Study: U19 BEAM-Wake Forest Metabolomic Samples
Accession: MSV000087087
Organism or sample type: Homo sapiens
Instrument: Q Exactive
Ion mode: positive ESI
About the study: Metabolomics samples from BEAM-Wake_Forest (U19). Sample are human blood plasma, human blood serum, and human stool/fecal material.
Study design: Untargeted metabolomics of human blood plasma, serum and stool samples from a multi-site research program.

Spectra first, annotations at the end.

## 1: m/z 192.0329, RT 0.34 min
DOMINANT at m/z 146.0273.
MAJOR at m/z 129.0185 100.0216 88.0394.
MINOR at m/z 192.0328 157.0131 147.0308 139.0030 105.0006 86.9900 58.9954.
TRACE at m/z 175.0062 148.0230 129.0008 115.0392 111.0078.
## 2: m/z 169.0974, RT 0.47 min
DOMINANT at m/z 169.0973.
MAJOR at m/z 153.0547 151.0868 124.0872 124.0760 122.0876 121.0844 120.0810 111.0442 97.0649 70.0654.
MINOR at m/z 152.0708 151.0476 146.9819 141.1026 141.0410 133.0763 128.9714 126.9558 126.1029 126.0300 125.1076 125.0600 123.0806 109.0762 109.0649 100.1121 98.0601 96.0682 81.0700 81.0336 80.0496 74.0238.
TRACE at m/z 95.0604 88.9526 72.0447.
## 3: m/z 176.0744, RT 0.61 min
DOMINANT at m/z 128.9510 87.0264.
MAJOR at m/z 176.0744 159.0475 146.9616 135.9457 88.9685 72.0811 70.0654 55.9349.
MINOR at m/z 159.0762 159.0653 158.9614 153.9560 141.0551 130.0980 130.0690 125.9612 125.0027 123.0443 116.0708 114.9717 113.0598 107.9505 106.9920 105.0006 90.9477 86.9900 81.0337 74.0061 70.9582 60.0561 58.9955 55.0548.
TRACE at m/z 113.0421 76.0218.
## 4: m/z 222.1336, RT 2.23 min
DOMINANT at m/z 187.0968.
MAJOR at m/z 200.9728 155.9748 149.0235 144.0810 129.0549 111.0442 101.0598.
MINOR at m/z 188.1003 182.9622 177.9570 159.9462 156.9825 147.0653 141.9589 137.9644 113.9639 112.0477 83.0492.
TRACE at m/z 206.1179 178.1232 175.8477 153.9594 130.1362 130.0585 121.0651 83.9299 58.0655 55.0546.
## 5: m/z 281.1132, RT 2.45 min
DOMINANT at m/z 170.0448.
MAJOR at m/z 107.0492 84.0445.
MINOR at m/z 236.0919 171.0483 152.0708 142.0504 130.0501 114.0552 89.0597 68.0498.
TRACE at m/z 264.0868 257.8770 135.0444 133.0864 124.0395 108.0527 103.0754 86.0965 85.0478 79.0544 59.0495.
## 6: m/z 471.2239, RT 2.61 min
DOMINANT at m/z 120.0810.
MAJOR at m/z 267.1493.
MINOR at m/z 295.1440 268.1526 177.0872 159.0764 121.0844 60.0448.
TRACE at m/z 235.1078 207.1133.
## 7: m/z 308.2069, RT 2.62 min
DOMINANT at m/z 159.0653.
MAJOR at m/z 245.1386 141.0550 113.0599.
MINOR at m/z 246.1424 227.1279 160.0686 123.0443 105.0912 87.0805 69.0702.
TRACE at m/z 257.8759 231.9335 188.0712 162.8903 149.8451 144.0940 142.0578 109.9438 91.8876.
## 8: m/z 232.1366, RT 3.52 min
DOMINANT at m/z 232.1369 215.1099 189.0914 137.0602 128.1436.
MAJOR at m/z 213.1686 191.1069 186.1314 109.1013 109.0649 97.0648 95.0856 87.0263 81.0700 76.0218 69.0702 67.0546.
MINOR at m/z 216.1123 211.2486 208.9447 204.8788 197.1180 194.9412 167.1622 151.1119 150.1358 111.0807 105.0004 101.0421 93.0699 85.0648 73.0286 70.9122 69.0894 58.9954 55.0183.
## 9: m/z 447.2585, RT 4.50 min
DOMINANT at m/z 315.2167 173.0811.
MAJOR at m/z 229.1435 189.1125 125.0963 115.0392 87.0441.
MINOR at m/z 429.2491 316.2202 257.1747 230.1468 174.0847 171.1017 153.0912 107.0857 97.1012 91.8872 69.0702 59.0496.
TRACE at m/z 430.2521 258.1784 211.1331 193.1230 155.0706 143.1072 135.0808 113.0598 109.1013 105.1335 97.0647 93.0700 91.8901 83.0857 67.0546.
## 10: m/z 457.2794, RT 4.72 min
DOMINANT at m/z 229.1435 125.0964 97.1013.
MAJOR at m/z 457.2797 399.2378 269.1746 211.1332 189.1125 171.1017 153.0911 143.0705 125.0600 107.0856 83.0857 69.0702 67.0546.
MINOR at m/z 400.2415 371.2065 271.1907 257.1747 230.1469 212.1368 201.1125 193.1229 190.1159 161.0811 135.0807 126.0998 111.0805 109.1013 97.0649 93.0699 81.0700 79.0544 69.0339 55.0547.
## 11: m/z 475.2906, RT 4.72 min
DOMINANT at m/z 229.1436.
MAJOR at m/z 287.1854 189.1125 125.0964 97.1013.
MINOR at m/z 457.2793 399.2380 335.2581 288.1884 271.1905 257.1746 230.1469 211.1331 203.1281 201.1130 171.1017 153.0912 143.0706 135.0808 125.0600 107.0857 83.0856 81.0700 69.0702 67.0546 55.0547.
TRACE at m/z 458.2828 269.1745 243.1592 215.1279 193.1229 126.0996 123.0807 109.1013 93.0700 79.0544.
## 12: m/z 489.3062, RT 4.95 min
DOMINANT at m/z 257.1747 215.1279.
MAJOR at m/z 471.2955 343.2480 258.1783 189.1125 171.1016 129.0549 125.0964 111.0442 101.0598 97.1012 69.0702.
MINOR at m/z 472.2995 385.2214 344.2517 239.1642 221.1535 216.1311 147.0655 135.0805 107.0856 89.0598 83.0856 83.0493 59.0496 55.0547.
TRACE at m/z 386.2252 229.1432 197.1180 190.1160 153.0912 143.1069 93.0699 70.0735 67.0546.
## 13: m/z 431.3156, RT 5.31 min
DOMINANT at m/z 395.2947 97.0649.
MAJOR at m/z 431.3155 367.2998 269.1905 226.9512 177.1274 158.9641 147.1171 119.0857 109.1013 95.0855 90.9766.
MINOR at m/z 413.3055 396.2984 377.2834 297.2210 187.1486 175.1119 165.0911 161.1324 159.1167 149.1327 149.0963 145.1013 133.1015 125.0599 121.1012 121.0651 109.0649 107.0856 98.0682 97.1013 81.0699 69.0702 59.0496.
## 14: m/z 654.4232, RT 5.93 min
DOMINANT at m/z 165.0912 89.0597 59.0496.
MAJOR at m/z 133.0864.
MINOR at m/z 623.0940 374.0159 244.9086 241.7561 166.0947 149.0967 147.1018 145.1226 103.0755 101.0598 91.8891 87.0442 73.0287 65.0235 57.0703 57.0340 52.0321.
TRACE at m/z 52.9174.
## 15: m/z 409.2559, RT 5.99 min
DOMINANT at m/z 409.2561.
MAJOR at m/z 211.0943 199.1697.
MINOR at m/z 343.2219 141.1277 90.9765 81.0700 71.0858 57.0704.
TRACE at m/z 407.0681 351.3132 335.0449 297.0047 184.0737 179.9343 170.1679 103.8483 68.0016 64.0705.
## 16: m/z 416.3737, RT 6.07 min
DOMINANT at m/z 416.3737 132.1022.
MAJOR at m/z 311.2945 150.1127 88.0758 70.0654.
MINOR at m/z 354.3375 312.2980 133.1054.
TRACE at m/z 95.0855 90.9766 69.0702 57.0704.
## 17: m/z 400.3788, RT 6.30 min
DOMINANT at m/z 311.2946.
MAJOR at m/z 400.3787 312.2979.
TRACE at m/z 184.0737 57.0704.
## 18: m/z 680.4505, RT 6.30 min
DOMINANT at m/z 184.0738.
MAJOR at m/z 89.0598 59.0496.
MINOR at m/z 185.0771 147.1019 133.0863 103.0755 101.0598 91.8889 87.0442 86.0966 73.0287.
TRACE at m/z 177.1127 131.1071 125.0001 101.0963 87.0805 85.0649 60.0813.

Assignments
1 (192.0329): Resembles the [M+H]+ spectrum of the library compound (O=C(O)CC(NCCS)C(=O)O, m/z 194.0482); the precursor differs by -H2. That gives C6H9NO4S ([M+H]+). Reads as two fewer hydrogens (one more ring or double bond). The formula is firmer than the structure.
Fragment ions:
192.0328 C6H10NO4S+ (precursor)
146.0273 C5H8NO2S+ (loss of CH2O2)
129.0008 C5H5O2S+ (loss of CH5NO2)
105.0006 C3H5O2S+ (loss of C3H5NO2)
100.0216 C4H6NS+ (loss of C2H4O4)
88.0394 C3H6NO2+
86.9900 C3H3OS+
58.9954 C2H3S+
2 (169.0974): Composition C8H13N2O2+; not identified further. Estimated probability 0.99.
Fragment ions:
169.0973 C8H13N2O2+ (precursor)
152.0708 C8H10NO2+ (loss of NH3)
151.0868 C8H11N2O+ (loss of H2O)
141.1026 C7H13N2O+ (loss of CO)
133.0763 C8H9N2+ (loss of 2 H2O)
125.1076 C7H13N2+ (loss of CO2)
125.0600 C7H9O2+ (loss of CH4N2)
124.0760 C7H10NO+ (loss of CH3NO)
111.0442 C6H7O2+ (loss of C2H6N2)
109.0762 C6H9N2+ (loss of C2H4O2)
109.0649 C7H9O+ (loss of CH4N2O)
98.0601 C5H8NO+ (loss of C3H5NO)
97.0649 C6H9O+ (loss of C2H4N2O)
95.0604 C5H7N2+ (loss of C3H6O2)
81.0700 C6H9+ (loss of C2H4N2O2)
81.0336 C5H5O+ (loss of C3H8N2O)
80.0496 C5H6N+ (loss of C3H7NO2)
74.0238 C2H4NO2+ (loss of C6H9N)
72.0447 C3H6NO+ (loss of C5H7NO)
70.0654 C4H8N+ (loss of C4H5NO2)
3 (176.0744): C7H14NO2S+; most likely C7H13NO2S as [M+H]+. No structure assigned. Class: Carboxylic acids and derivatives.
Fragment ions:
176.0744 C7H14NO2S+ (precursor)
159.0475 C7H11O2S+ (loss of NH3)
130.0690 C6H12NS+ (loss of CH2O2)
116.0708 C5H10NO2+ (loss of C2H4S)
113.0598 C6H9O2+ (loss of CH5NS)
105.0006 C3H5O2S+ (loss of C4H9N)
88.9685 C2HO2S+ (loss of C5H13N)
87.0264 C4H7S+ (loss of C3H7NO2)
86.9900 C3H3OS+ (loss of C4H11NO)
81.0337 C5H5O+ (loss of C2H9NOS)
74.0061 C2H4NS+
72.0811 C4H10N+
70.0654 C4H8N+
58.9955 C2H3S+
55.0548 C4H7+
4 (222.1336): C9H20NO5+; most likely C9H16O5 as [M+NH4]+. No structure assigned. Estimated probability 0.99.
Fragment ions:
187.0968 C9H15O4+ (loss of H2O + NH3)
147.0653 C6H11O4+ (loss of C3H9NO)
129.0549 C6H9O3+ (loss of C3H11NO2)
111.0442 C6H7O2+
101.0598 C5H9O2+
83.0492 C5H7O+
5 (281.1132): C13H17N2O5+; most likely C13H16N2O5 as [M+H]+. No structure assigned. Class: Carboxylic acids and derivatives. Estimated probability 0.96.
Structure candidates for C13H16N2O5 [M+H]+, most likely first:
5-amino-5-oxo-2-[(2-phenoxyacetyl)amino]pentanoic acid, NC(=O)CCC(NC(=O)COc1ccccc1)C(=O)O (in silico): 22%
not listed: 78%
Fragment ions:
236.0919 C12H14NO4+ (loss of CH3NO)
170.0448 C7H8NO4+
152.0708 C8H10NO2+
142.0504 C6H8NO3+
130.0501 C5H8NO3+
114.0552 C5H8NO2+
107.0492 C7H7O+
89.0597 C4H9O2+
84.0445 C4H6NO+
68.0498 C4H6N+
6 (471.2239): C24H31N4O6+; most likely C24H30N4O6 as [M+H]+. No structure assigned. Class: Polypeptides.
Structure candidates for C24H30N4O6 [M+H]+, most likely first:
CC(NC(=O)C(CO)NC(=O)C(Cc1ccccc1)NC(=O)C(N)Cc1ccccc1)C(=O)O (in silico): 21%
not listed: 79%
Fragment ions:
295.1440 C18H19N2O2+
267.1493 C17H19N2O+
177.0872 C6H13N2O4+
159.0764 C6H11N2O3+
120.0810 C8H10N+
60.0448 C2H6NO+
7 (308.2069): C14H30NO6+; most likely C14H26O6 as [M+NH4]+. No structure assigned. Estimated probability 0.92.
Fragment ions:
245.1386 C12H21O5+ (loss of C2H9NO)
227.1279 C12H19O4+ (loss of C2H11NO2)
159.0653 C7H11O4+
141.0550 C7H9O3+
123.0443 C7H7O2+
113.0599 C6H9O2+
105.0912 C5H13O2+
87.0805 C5H11O+
69.0702 C5H9+
8 (232.1366): C11H22NO2S+; most likely C11H21NO2S as [M+H]+. No structure assigned. Class: Carboxylic acids and derivatives.
Structure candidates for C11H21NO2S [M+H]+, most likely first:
2-heptyl-1,3-thiazolidine-4-carboxylic acid, CCCCCCCC1NC(C(=O)O)CS1: 48%
not listed: 52%
Fragment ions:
232.1369 C11H22NO2S+ (precursor)
215.1099 C11H19O2S+ (loss of NH3)
186.1314 C10H20NS+ (loss of CH2O2)
151.1119 C10H15O+ (loss of CH7NOS)
128.1436 C8H18N+
111.0807 C7H11O+
109.1013 C8H13+
109.0649 C7H9O+
105.0004 C3H5O2S+
101.0421 C5H9S+
97.0648 C6H9O+
95.0856 C7H11+
93.0699 C7H9+
87.0263 C4H7S+
85.0648 C5H9O+
81.0700 C6H9+
76.0218 C2H6NS+
73.0286 C3H5O2+
69.0702 C5H9+
67.0546 C5H7+
58.9954 C2H3S+
55.0183 C3H3O+
9 (447.2585): C22H39O9+; most likely C22H38O9 as [M+H]+. No structure assigned.
Fragment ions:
429.2491 C22H37O8+ (loss of H2O)
315.2167 C17H31O5+
257.1747 C14H25O4+
229.1435 C12H21O4+
189.1125 C9H17O4+
173.0811 C8H13O4+
171.1017 C9H15O3+
153.0912 C9H13O2+
125.0963 C8H13O+
115.0392 C5H7O3+
107.0857 C8H11+
97.1012 C7H13+
87.0441 C4H7O2+
69.0702 C5H9+
59.0496 C3H7O+
10 (457.2794): Composition C24H41O8+; not identified further. Estimated probability 0.94.
Fragment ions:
457.2797 C24H41O8+ (precursor)
399.2378 C21H35O7+ (loss of C3H6O)
371.2065 C19H31O7+ (loss of C5H10O)
271.1907 C15H27O4+
269.1746 C15H25O4+
257.1747 C14H25O4+
229.1435 C12H21O4+
211.1332 C12H19O3+
201.1125 C10H17O4+
193.1229 C12H17O2+
189.1125 C9H17O4+
171.1017 C9H15O3+
161.0811 C7H13O4+
153.0911 C9H13O2+
143.0705 C7H11O3+
135.0807 C9H11O+
125.0964 C8H13O+
125.0600 C7H9O2+
111.0805 C7H11O+
109.1013 C8H13+
107.0856 C8H11+
97.1013 C7H13+
97.0649 C6H9O+
93.0699 C7H9+
83.0857 C6H11+
81.0700 C6H9+
79.0544 C6H7+
69.0702 C5H9+
69.0339 C4H5O+
67.0546 C5H7+
55.0547 C4H7+
11 (475.2906): C24H43O9+; most likely C24H42O9 as [M+H]+. No structure assigned.
Fragment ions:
457.2793 C24H41O8+ (loss of H2O)
399.2380 C21H35O7+ (loss of C3H8O2)
335.2581 C21H35O3+
287.1854 C15H27O5+
271.1905 C15H27O4+
257.1746 C14H25O4+
229.1436 C12H21O4+
211.1331 C12H19O3+
203.1281 C10H19O4+
201.1130 C10H17O4+
189.1125 C9H17O4+
171.1017 C9H15O3+
153.0912 C9H13O2+
143.0706 C7H11O3+
135.0808 C9H11O+
125.0964 C8H13O+
125.0600 C7H9O2+
107.0857 C8H11+
97.1013 C7H13+
83.0856 C6H11+
81.0700 C6H9+
69.0702 C5H9+
67.0546 C5H7+
55.0547 C4H7+
12 (489.3062): C25H45O9+; most likely C25H44O9 as [M+H]+. No structure assigned.
Fragment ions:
471.2955 C25H43O8+ (loss of H2O)
343.2480 C19H35O5+
257.1747 C14H25O4+
239.1642 C14H23O3+
221.1535 C14H21O2+
215.1279 C11H19O4+
189.1125 C9H17O4+
171.1016 C9H15O3+
147.0655 C6H11O4+
135.0805 C9H11O+
129.0549 C6H9O3+
125.0964 C8H13O+
111.0442 C6H7O2+
107.0856 C8H11+
101.0598 C5H9O2+
97.1012 C7H13+
89.0598 C4H9O2+
83.0856 C6H11+
83.0493 C5H7O+
69.0702 C5H9+
59.0496 C3H7O+
55.0547 C4H7+
13 (431.3156): Composition C27H43O4+; not identified further.
Fragment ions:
431.3155 C27H43O4+ (precursor)
413.3055 C27H41O3+ (loss of H2O)
395.2947 C27H39O2+ (loss of 2 H2O)
377.2834 C27H37O+ (loss of 3 H2O)
367.2998 C26H39O+ (loss of CH2O2 + H2O)
297.2210 C21H29O+
269.1905 C19H25O+
187.1486 C14H19+
177.1274 C12H17O+
175.1119 C12H15O+
165.0911 C10H13O2+
161.1324 C12H17+
159.1167 C12H15+
149.1327 C11H17+
149.0963 C10H13O+
147.1171 C11H15+
145.1013 C11H13+
133.1015 C10H13+
125.0599 C7H9O2+
121.1012 C9H13+
121.0651 C8H9O+
119.0857 C9H11+
109.1013 C8H13+
109.0649 C7H9O+
107.0856 C8H11+
97.1013 C7H13+
97.0649 C6H9O+
95.0855 C7H11+
81.0699 C6H9+
69.0702 C5H9+
59.0496 C3H7O+
14 (654.4232): C35H60NO10+; most likely C35H56O10 as [M+NH4]+. No structure assigned. Class: Prenol lipids. Estimated probability 0.94.
Fragment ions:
165.0912 C10H13O2+
149.0967 C10H13O+
147.1018 C7H15O3+
145.1226 C8H17O2+
103.0755 C5H11O2+
101.0598 C5H9O2+
87.0442 C4H7O2+
73.0287 C3H5O2+
65.0235 CH5O3+
59.0496 C3H7O+
57.0703 C4H9+
57.0340 C3H5O+
15 (409.2559): C21H38NaO6+; most likely C21H38O6 as [M+Na]+. No structure assigned. Another ion of the same compound would help confirm this.
Fragment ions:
409.2561 C21H38NaO6+ (precursor)
211.0943 C9H16NaO4+
199.1697 C12H23O2+
184.0737 C9H12O4+•
141.1277 C9H17O+
81.0700 C6H9+
71.0858 C5H11+
57.0704 C4H9+
16 (416.3737): C24H50NO4+; most likely C24H49NO4 as [M+H]+. No structure assigned. Class: Fatty Acyls.
Structure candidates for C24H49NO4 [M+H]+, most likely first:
CCCCCCCCCCCCCCCCCC(=O)OCCN(CCO)CCO: 21%
not listed: 79%
Fragment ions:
416.3737 C24H50NO4+ (precursor)
354.3375 C22H44NO2+ (loss of C2H6O2)
311.2945 C20H39O2+
150.1127 C6H16NO3+
132.1022 C6H14NO2+
88.0758 C4H10NO+
70.0654 C4H8N+
17 (400.3788): Composition C24H50NO3+; not identified further. Estimated probability 0.98.
Structure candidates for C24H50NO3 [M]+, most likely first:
2-hydroxyethyl-dimethyl-(2-octadecanoyloxyethyl)azanium, CCCCCCCCCCCCCCCCCC(=O)OCC[N+](C)(C)CCO: 42%
not listed: 58%
Fragment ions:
400.3787 C24H50NO3+ (precursor)
311.2946 C20H39O2+ (loss of C4H11NO)
18 (680.4505): [M]+ of PC 26:1;O2, C34H67NO10P.
Fragment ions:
184.0738 C5H15NO4P+
147.1019 C7H15O3+
103.0755 C5H11O2+
101.0598 C5H9O2+
87.0442 C4H7O2+
86.0966 C5H12N+
73.0287 C3H5O2+
59.0496 C3H7O+
